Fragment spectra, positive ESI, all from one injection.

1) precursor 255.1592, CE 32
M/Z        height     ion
69.0698    31         C5H9+
95.0854    74         C7H11+
97.0647    89         C6H9O+
99.0438    60         C5H7O2+
101.0597   36         C5H9O2+
107.0853   32         C8H11+
109.0645   33         C7H9O+
109.1009   64         C8H13+
111.0439   64         C6H7O2+
121.1009   63
123.0802   100
137.0959   59         C9H13O+
139.0750   29         C8H11O2+
139.1114   31         C9H15O+
159.1168   28         C12H15+ (loss of C2H8O4)
167.1062   34         C10H15O2+ (loss of C4H8O2)
179.1060   43         C11H15O2+ (loss of C3H8O2)
237.1847   68
Call: Ion formula C14H23O4+; adduct and structure open. Estimated probability 0.97. It comes off at 2.8 min.

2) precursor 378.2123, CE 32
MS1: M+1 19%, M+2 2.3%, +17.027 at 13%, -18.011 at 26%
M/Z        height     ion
55.0544    20         C4H7+
57.0336    31         C3H5O+
59.0493    28         C3H7O+
67.0540    17         C5H7+
69.0699    15         C5H9+
71.0492    26         C4H7O+
73.0647    21         C4H9O+
85.0646    26         C5H9O+
95.0856    18         C7H11+
97.0647    60         C6H9O+
99.0438    51         C5H7O2+
101.0595   35         C5H9O2+
111.0805   21         C7H11O+
113.0593   31         C6H9O2+
115.0751   23         C6H11O2+
123.0804   22
141.0901   13         C8H13O2+
378.2091   100        C17H32NO8+ precursor
Call: Ion formula C17H32NO8+; adduct and structure open. Estimated probability 0.95. It comes off at 2.9 min.
Chance of each structure for C17H28O8 [M+NH4]+: 13% C(OCC(COCC1CO1)(COCC1CO1)COCC1CO1)C1CO1; 87% not listed

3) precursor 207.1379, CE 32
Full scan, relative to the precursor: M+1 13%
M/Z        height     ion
69.0698    3
73.0646    4          C4H9O+
95.0490    12         C6H7O+
95.0853    4          C7H11+
107.0856   6          C8H11+
109.0645   7          C7H9O+ (loss of C6H10O)
119.0853   5          C9H11+ (loss of C4H8O2)
121.1010   4
133.1010   5          C10H13+ (loss of C3H6O2)
137.0594   21         C8H9O2+ (loss of C5H10)
147.1167   5          C11H15+ (loss of C2H4O2)
149.0959   7          C10H13O+ (loss of C3H6O)
149.1321   7          C11H17+ (loss of C2H2O2)
151.0751   4          C9H11O2+ (loss of C4H8)
161.1321   4
165.1270   100        C11H17O+ (loss of C2H2O)
189.1268   4          C13H17O+ (loss of H2O)
207.1375   32         C13H19O2+ precursor
Call: Ion formula C13H19O2+; adduct and structure open. Estimated probability 1.00. It comes off at 2.9 min.

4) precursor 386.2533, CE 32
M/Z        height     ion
69.0698    35         C5H9+
83.0854    55         C6H11+
95.0853    64         C7H11+
97.0645    77         C6H9O+
99.0440    53         C5H7O2+
99.0804    31         C6H11O+
101.0599   33         C5H9O2+
107.0854   34         C8H11+
109.1011   68         C8H13+
111.0802   36         C7H11O+
113.0592   34         C6H9O2+
121.1008   41
123.0802   100
123.1164   38
137.0959   41         C9H13O+
139.0749   43         C8H11O2+
351.2570   44
369.2676   65
Call: Ion formula C20H36NO6+; adduct and structure open. This ion alone may not settle the call. Estimated probability 0.92. It comes off at 2.9 min.

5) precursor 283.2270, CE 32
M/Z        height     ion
69.0698    42         C5H9+
81.0697    31         C6H9+
83.0853    24         C6H11+
93.0697    24         C7H9+
95.0854    54         C7H11+
97.0647    41         C6H9O+
107.0855   34         C8H11+
109.0647   24         C7H9O+
109.1010   73         C8H13+
121.1010   33
123.0801   42
123.1165   39
135.1165   25         C10H15+
137.0957   27         C9H13O+
189.1631   23         C14H21+ (loss of C3H10O3)
219.2102   24         C16H27+ (loss of CH2O2 + H2O)
247.2050   35         C17H27O+ (loss of 2 H2O)
265.2155   100        C17H29O2+ (loss of H2O)
Call: Ion formula C17H31O3+; adduct and structure open. Estimated probability 0.99. It comes off at 2.9 min.

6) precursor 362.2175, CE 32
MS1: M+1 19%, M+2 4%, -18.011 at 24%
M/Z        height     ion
55.0543    27         C4H7+
59.0492    25         C3H7O+
67.0542    17         C5H7+
69.0697    28         C5H9+
71.0491    25         C4H7O+
73.0647    18         C4H9O+
85.0646    23         C5H9O+
95.0855    21         C7H11+
97.0647    91         C6H9O+
99.0439    100        C5H7O2+
101.0597   43         C5H9O2+
109.1011   23         C8H13+
111.0803   32         C7H11O+
113.0594   51         C6H9O2+
115.0752   28         C6H11O2+
123.0804   28
157.0859   29         C8H13O3+
362.2164   55         C17H32NO7+ precursor
Call: Best ion formula, uncertain: C17H32NO7+. Estimated probability 0.55. It comes off at 2.9 min.
Chance of each structure for C17H28O7 [M+NH4]+: 32% Monic acid A, CC(=CC(=O)O)CC1OCC(CC2OC2C(C)C(C)O)C(O)C1O; 5% CC(=CC(=O)O)C(O)C1OCC(CC=CC(C)C(C)O)C(O)C1O; 63% not listed

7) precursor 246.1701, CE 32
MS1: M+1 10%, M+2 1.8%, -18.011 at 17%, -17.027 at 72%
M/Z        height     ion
81.0698    18         C6H9+
101.0596   25         C5H9O2+
109.0646   74         C7H9O+
109.1010   86         C8H13+
123.0801   23
123.1165   35
127.1114   55         C8H15O+
135.0800   21         C9H11O+
147.1166   20         C11H15+ (loss of CH9NO4)
151.1112   23         C10H15O+ (loss of C2H9NO3)
169.0856   90         C9H13O3+ (loss of C3H11NO)
169.1214   17         C10H17O2+ (loss of C2H7NO2)
179.1064   34         C11H15O2+ (loss of CH9NO2)
193.1221   46         C12H17O2+ (loss of 2 H2O + NH3)
197.1167   100        C11H17O3+ (loss of CH7NO)
211.1325   82         C12H19O3+ (loss of H2O + NH3)
229.1066   25
229.1430   35         C12H21O4+ (loss of NH3)
Call: Ion formula C12H24NO4+; adduct and structure open. Estimated probability 1.00. It comes off at 2.9 min.

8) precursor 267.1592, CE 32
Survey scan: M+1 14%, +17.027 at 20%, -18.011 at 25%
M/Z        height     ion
69.0697    26         C5H9+
81.0698    28         C6H9+
95.0854    41         C7H11+
107.0853   26         C8H11+
109.0645   48         C7H9O+
109.1010   54         C8H13+
113.0595   24         C6H9O2+
119.0853   21         C9H11+
121.1009   51
123.0801   100
123.1164   22
133.1008   24         C10H13+
163.1110   20         C11H15O+
169.0854   73         C9H13O3+ (loss of C6H10O)
209.1158   22         C12H17O3+ (loss of C3H6O)
249.1487   19         C15H21O3+ (loss of H2O)
249.1848   20
267.1591   64         C15H23O4+ precursor
Call: Ion formula C15H23O4+; adduct and structure open. Estimated probability 1.00. It comes off at 2.9 min.

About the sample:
Sample origin: Mus musculus
Mass spectrometer: Thermo Q Exactive HF hybrid Orbitrap
Medium: standard chow diet
Material: liver
Dataset: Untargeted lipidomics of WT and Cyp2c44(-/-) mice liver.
